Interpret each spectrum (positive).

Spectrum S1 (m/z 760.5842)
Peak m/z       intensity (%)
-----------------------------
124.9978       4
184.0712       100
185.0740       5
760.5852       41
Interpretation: Fragments are those of a phosphatidylcholine. Mass fits PC 34:1, C42H82NO8P, as [M+H]+. Sum composition; the individual chains are not resolved. Observed at 9.3 min.
Peak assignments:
124.9978: C2H6O4P+
184.0712: C5H15NO4P+
760.5852: C42H83NO8P+ precursor

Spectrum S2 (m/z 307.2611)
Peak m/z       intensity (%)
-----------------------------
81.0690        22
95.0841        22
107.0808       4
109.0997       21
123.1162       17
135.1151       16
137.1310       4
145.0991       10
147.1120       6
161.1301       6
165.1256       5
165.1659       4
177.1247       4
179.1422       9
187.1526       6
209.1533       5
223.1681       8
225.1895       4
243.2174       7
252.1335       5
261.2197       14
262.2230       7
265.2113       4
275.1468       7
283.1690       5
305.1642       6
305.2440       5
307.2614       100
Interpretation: Composition C20H35O2+; not identified further. (p = 0.99). Observed at 9.4 min.
Peak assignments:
81.0690: C6H9+
95.0841: C7H11+
109.0997: C8H13+
123.1162: C9H15+
135.1151: C10H15+
137.1310: C10H17+
145.0991: C11H13+
161.1301: C12H17+
165.1256: C11H17O+
177.1247: C12H17O+
179.1422: C12H19O+
209.1533: C13H21O2+
223.1681: C14H23O2+
261.2197: C18H29O+
265.2113: C17H29O2+
307.2614: C20H35O2+ precursor

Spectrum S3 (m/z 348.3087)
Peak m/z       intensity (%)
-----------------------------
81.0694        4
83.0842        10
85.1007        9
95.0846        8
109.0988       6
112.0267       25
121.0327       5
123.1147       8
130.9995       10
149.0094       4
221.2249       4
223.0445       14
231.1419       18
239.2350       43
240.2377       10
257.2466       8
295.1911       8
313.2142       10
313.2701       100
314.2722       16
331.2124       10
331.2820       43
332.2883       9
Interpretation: Tentative: MG 16:0 (C19H38O4, [M+NH4]+). Belongs to monoacylglycerol. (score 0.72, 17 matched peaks). Observed at 9.4 min.
Peak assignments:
81.0694: C6H9+
83.0842: C6H11+
85.1007: C6H13+
95.0846: C7H11+
109.0988: C8H13+
123.1147: C9H15+
221.2249: C16H29+
239.2350: C16H31O+
257.2466: C16H33O2+
313.2701: C19H37O3+
331.2820: C19H39O4+

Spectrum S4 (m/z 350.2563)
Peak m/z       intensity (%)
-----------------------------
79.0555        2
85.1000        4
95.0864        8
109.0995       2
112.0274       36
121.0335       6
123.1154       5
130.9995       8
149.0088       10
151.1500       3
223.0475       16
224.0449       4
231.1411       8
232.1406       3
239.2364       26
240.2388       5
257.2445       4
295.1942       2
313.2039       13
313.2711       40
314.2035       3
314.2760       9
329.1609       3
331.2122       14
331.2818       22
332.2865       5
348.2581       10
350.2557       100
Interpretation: No confident match or formula. Observed at 9.5 min.

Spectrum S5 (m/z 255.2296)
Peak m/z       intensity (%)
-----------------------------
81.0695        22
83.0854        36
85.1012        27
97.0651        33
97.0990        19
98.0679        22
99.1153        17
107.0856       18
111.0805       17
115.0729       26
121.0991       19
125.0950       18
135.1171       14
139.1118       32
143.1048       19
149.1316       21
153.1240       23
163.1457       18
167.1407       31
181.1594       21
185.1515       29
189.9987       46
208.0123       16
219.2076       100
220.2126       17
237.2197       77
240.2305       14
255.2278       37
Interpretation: Composition C16H31O2+; not identified further. (p = 1.00). Observed at 9.5 min.
Peak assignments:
81.0695: C6H9+
83.0854: C6H11+
85.1012: C6H13+
97.0651: C6H9O+
97.0990: C7H13+
99.1153: C7H15+
107.0856: C8H11+
111.0805: C7H11O+
115.0729: C6H11O2+
121.0991: C9H13+
125.0950: C8H13O+
135.1171: C10H15+
139.1118: C9H15O+
143.1048: C8H15O2+
167.1407: C11H19O+
185.1515: C11H21O2+
219.2076: C16H27+
237.2197: C16H29O+
255.2278: C16H31O2+ precursor

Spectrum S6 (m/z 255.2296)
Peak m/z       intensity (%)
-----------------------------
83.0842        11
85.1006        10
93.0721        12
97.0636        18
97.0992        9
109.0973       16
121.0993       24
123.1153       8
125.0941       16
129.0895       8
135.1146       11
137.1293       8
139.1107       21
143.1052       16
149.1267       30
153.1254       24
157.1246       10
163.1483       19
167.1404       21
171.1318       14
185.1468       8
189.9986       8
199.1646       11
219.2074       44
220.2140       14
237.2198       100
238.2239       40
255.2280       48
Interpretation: Composition C16H31O2+; not identified further. (p = 1.00). Observed at 9.5 min.
Peak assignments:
83.0842: C6H11+
85.1006: C6H13+
97.0636: C6H9O+
97.0992: C7H13+
121.0993: C9H13+
123.1153: C9H15+
125.0941: C8H13O+
129.0895: C7H13O2+
135.1146: C10H15+
139.1107: C9H15O+
143.1052: C8H15O2+
153.1254: C10H17O+
167.1404: C11H19O+
219.2074: C16H27+
237.2198: C16H29O+
255.2280: C16H31O2+ precursor

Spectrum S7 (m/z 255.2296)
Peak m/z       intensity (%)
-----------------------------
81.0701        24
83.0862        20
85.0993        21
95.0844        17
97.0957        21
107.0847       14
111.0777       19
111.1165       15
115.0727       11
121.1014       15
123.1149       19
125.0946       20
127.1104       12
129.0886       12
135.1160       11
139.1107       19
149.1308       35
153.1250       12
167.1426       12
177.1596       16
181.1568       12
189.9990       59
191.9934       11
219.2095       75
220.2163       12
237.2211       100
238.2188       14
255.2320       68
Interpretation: Composition C16H31O2+; not identified further. (p = 1.00). Observed at 9.5 min.
Peak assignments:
81.0701: C6H9+
83.0862: C6H11+
85.0993: C6H13+
95.0844: C7H11+
107.0847: C8H11+
111.1165: C8H15+
115.0727: C6H11O2+
121.1014: C9H13+
123.1149: C9H15+
125.0946: C8H13O+
127.1104: C8H15O+
129.0886: C7H13O2+
135.1160: C10H15+
139.1107: C9H15O+
153.1250: C10H17O+
167.1426: C11H19O+
181.1568: C12H21O+
219.2095: C16H27+
237.2211: C16H29O+
255.2320: C16H31O2+ precursor

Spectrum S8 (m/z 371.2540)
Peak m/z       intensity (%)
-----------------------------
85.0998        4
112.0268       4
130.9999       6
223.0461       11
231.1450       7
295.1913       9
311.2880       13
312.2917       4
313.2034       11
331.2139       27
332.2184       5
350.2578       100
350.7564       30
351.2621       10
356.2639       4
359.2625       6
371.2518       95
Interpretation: Unknown. Observed at 9.6 min.

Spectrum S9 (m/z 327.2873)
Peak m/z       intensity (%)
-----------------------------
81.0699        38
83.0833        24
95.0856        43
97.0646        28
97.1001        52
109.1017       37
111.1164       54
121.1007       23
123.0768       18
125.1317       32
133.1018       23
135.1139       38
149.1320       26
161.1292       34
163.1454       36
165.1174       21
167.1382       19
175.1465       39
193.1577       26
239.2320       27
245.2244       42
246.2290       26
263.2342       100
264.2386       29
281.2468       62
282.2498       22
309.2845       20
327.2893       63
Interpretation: Composition C20H39O3+; not identified further. Likely class: Fatty Acyls. (p = 0.99). Observed at 9.6 min.
Peak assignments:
81.0699: C6H9+
83.0833: C6H11+
95.0856: C7H11+
97.0646: C6H9O+
97.1001: C7H13+
109.1017: C8H13+
111.1164: C8H15+
121.1007: C9H13+
125.1317: C9H17+
149.1320: C11H17+
163.1454: C12H19+
175.1465: C13H19+
245.2244: C18H29+
263.2342: C18H31O+
281.2468: C18H33O2+
327.2893: C20H39O3+ precursor

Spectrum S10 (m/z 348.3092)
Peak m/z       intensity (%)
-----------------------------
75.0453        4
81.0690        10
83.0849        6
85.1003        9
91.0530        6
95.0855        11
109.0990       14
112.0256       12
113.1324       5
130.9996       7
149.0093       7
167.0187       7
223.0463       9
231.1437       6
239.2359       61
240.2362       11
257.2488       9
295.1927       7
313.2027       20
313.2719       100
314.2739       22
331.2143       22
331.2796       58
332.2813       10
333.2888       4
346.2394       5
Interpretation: [M+NH4]+ of C19H38O4. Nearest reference: MG 16:0; the fit is partial. Compound class: monoacylglycerol. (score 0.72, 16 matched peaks). Observed at 9.6 min.
Peak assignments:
81.0690: C6H9+
83.0849: C6H11+
85.1003: C6H13+
95.0855: C7H11+
109.0990: C8H13+
239.2359: C16H31O+
313.2719: C19H37O3+
331.2796: C19H39O4+

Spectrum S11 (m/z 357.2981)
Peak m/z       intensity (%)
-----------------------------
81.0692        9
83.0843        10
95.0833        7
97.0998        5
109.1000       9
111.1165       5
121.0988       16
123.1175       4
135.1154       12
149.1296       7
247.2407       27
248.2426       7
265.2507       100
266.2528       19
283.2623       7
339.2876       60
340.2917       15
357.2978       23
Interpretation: MG 18:1, C21H40O4, [M+H]+ (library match). Belongs to monoacylglycerol. Observed at 9.6 min.
Peak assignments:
81.0692: C6H9+
83.0843: C6H11+
95.0833: C7H11+
97.0998: C7H13+
109.1000: C8H13+
111.1165: C8H15+
121.0988: C9H13+
135.1154: C10H15+
149.1296: C11H17+
247.2407: C18H31+
265.2507: C18H33O+
283.2623: C18H35O2+
339.2876: C21H39O3+
357.2978: C21H41O4+ precursor

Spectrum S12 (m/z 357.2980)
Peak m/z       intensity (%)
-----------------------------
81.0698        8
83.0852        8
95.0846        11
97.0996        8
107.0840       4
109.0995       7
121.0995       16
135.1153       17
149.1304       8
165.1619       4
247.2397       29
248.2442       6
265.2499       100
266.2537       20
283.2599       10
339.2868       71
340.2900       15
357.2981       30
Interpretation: [M+H]+ of MG 18:1, C21H40O4; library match, given at the level the spectrum supports. (monoacylglycerol). Observed at 9.7 min.
Peak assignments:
81.0698: C6H9+
83.0852: C6H11+
95.0846: C7H11+
97.0996: C7H13+
107.0840: C8H11+
109.0995: C8H13+
121.0995: C9H13+
135.1153: C10H15+
149.1304: C11H17+
165.1619: C12H21+
247.2397: C18H31+
265.2499: C18H33O+
283.2599: C18H35O2+
339.2868: C21H39O3+
357.2981: C21H41O4+ precursor

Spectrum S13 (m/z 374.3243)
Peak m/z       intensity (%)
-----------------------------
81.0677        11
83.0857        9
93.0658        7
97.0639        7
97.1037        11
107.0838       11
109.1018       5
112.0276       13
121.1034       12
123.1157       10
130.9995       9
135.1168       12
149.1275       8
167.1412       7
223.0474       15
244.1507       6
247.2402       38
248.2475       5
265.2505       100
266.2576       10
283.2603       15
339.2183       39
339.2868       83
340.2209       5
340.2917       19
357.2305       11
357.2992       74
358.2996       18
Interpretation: [M+NH4]+ of MG 18:1, C21H40O4. (p = 0.91). Observed at 9.7 min.
Peak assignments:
81.0677: C6H9+
83.0857: C6H11+
97.0639: C6H9O+
107.0838: C8H11+
123.1157: C9H15+
135.1168: C10H15+
167.1412: C11H19O+
247.2402: C18H31+
265.2505: C18H33O+
283.2603: C18H35O2+
339.2868: C21H39O3+
357.2992: C21H41O4+

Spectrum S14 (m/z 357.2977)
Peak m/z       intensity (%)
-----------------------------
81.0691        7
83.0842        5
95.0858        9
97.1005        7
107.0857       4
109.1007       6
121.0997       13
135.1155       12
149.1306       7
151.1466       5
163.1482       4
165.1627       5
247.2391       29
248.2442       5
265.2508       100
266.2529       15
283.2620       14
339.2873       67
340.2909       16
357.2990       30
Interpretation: MG 18:1, C21H40O4, [M+H]+ (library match). Class: monoacylglycerol. May be an in-source fragment of S13. Observed at 9.7 min.
Peak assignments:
81.0691: C6H9+
83.0842: C6H11+
95.0858: C7H11+
97.1005: C7H13+
107.0857: C8H11+
109.1007: C8H13+
121.0997: C9H13+
135.1155: C10H15+
149.1306: C11H17+
151.1466: C11H19+
163.1482: C12H19+
165.1627: C12H21+
247.2391: C18H31+
265.2508: C18H33O+
283.2620: C18H35O2+
339.2873: C21H39O3+
357.2990: C21H41O4+ precursor

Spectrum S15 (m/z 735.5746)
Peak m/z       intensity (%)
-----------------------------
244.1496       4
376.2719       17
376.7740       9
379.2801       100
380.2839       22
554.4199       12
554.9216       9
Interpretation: Composition C42H80NaO8+; not identified further. Likely class: Glycerolipids. (p = 0.95). Observed at 9.7 min.

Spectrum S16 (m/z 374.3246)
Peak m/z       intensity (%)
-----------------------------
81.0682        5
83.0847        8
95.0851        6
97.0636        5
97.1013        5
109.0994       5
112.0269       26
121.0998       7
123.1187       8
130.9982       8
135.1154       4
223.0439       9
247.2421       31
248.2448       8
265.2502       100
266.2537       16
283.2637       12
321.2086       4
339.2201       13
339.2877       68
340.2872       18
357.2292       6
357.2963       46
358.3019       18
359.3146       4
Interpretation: [M+NH4]+ of MG 18:1, C21H40O4. (p = 0.91). Observed at 9.7 min.
Peak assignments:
81.0682: C6H9+
83.0847: C6H11+
95.0851: C7H11+
97.0636: C6H9O+
97.1013: C7H13+
109.0994: C8H13+
121.0998: C9H13+
135.1154: C10H15+
247.2421: C18H31+
265.2502: C18H33O+
339.2877: C21H39O3+
357.2963: C21H41O4+

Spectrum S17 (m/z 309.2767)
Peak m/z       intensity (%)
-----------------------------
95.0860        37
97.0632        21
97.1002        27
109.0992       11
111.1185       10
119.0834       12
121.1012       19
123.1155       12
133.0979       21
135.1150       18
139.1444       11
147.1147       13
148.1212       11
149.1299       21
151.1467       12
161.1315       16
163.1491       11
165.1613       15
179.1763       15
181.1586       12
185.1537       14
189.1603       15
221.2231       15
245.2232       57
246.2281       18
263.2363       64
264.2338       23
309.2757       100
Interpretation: Likely formula C20H36O2 ([M+H]+, ion C20H37O2+). Likely class: Fatty Acyls. (p = 0.93). Observed at 9.8 min.
Peak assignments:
95.0860: C7H11+
97.0632: C6H9O+
97.1002: C7H13+
109.0992: C8H13+
119.0834: C9H11+
121.1012: C9H13+
123.1155: C9H15+
135.1150: C10H15+
147.1147: C11H15+
149.1299: C11H17+
151.1467: C11H19+
161.1315: C12H17+
165.1613: C12H21+
179.1763: C13H23+
181.1586: C12H21O+
221.2231: C16H29+
245.2232: C18H29+
263.2363: C18H31O+
309.2757: C20H37O2+ precursor

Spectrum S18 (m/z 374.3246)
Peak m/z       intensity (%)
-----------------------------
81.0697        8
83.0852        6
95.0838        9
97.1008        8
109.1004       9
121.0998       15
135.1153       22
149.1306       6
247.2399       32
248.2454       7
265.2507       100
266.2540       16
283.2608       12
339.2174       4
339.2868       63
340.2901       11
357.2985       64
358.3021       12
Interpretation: [M+NH4]+ of MG 18:1, C21H40O4. (p = 0.93). Observed at 9.8 min.
Peak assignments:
81.0697: C6H9+
83.0852: C6H11+
95.0838: C7H11+
97.1008: C7H13+
109.1004: C8H13+
121.0998: C9H13+
135.1153: C10H15+
149.1306: C11H17+
247.2399: C18H31+
265.2507: C18H33O+
283.2608: C18H35O2+
339.2868: C21H39O3+
357.2985: C21H41O4+

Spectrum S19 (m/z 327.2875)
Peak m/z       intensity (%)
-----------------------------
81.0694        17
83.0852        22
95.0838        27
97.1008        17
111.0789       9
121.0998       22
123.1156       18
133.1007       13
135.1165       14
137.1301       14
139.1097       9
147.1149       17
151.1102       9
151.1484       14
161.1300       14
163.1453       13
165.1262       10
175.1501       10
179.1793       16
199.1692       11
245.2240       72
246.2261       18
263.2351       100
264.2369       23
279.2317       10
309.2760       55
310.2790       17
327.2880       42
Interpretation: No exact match. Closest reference: MG 18:2 ([M+H]+ 355.2843), shifted by -27.9949 (-CO). Ion C20H39O3+, neutral C20H38O3. The formula is firmer than the structure. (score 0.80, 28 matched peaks). Observed at 9.8 min.
Peak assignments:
83.0852: C6H11+
95.0838: C7H11+
97.1008: C7H13+
111.0789: C7H11O+
121.0998: C9H13+
123.1156: C9H15+
133.1007: C10H13+
135.1165: C10H15+
137.1301: C10H17+
147.1149: C11H15+
151.1102: C10H15O+
161.1300: C12H17+
163.1453: C12H19+
179.1793: C13H23+
245.2240: C18H29+
263.2351: C18H31O+
309.2760: C20H37O2+
327.2880: C20H39O3+ precursor

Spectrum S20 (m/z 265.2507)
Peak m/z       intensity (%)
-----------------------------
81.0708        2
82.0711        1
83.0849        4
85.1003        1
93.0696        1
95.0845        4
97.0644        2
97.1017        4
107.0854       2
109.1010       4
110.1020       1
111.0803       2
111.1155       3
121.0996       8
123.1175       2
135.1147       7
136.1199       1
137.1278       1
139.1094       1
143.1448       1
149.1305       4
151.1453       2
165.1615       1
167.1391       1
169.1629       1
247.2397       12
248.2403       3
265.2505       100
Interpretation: Composition C18H33O+; not identified further. Likely class: Fatty Acyls. May be an in-source fragment. (p = 1.00). Observed at 9.8 min.
Peak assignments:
83.0849: C6H11+
85.1003: C6H13+
93.0696: C7H9+
95.0845: C7H11+
97.0644: C6H9O+
97.1017: C7H13+
107.0854: C8H11+
109.1010: C8H13+
111.0803: C7H11O+
111.1155: C8H15+
121.0996: C9H13+
135.1147: C10H15+
139.1094: C9H15O+
149.1305: C11H17+
151.1453: C11H19+
165.1615: C12H21+
247.2397: C18H31+
265.2505: C18H33O+ precursor

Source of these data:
Sample origin: Mus musculus
Acquired on: maXis
Preparation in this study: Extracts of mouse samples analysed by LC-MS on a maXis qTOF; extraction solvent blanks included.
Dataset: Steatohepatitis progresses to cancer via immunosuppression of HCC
Keywords: HCC, NAFLD, NASH
